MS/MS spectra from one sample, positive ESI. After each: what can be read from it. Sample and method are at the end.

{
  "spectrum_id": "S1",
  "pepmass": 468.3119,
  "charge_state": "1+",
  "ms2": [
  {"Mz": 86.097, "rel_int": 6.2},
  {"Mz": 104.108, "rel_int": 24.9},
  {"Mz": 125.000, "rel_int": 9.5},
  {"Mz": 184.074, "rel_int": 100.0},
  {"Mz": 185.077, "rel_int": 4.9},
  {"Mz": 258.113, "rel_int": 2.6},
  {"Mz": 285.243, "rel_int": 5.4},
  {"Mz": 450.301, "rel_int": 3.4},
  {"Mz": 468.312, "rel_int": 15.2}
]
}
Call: lysophosphatidylcholine; LPC 14:0; C22H46NO7P; [M+H]+. Retention 5.9 min.
Annotated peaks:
- 86.097 = C5H12N+
- 104.108 = C5H14NO+
- 125.000 = C2H6O4P+
- 184.074 = C5H15NO4P+
- 285.243 = C17H33O3+
- 468.312 = C22H47NO7P+ (precursor)

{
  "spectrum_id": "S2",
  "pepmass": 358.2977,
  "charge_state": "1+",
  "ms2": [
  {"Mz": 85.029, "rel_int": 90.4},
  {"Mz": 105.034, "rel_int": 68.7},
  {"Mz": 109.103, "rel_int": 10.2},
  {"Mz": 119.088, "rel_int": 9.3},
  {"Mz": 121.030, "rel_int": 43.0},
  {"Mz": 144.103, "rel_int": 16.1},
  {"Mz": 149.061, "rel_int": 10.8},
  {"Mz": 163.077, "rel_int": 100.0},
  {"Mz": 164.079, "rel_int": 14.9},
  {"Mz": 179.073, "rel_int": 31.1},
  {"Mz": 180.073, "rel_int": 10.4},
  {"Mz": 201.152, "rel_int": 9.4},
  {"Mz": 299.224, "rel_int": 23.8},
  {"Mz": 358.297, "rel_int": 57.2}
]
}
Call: acylcarnitine; CAR 13:0; C20H39NO4; [M+H]+. Retention 5.9 min.
Annotated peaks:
- 85.029 = C4H5O2+
- 105.034 = C7H5O+
- 109.103 = C8H13+
- 121.030 = C7H5O2+
- 144.103 = C7H14NO2+
- 149.061 = C9H9O2+
- 163.077 = C10H11O2+
- 299.224 = C17H31O4+ (C3H9N lost)
- 358.297 = C20H40NO4+ (precursor)

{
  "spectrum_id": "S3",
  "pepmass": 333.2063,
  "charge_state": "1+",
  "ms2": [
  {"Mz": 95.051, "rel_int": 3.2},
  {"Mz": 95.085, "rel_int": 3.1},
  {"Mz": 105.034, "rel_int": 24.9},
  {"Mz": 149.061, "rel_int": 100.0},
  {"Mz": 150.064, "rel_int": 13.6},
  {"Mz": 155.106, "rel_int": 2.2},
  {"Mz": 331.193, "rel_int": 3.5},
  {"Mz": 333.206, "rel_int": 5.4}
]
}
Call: Ion formula C18H30NaO4+; adduct and structure open. This ion alone may not settle the call. Retention 5.9 min.
Annotated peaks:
- 105.034 = C7H5O+
- 149.061 = C9H9O2+
- 333.206 = C18H30NaO4+ (precursor)

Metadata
Sample origin: Homo sapiens
Instrument: maXis
Preparation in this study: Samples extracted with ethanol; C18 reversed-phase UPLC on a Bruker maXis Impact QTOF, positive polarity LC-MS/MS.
Clinical group: healthy late preterm infant
Material: feces
Method: C18 RP-UPLC maXis Impact positive mode
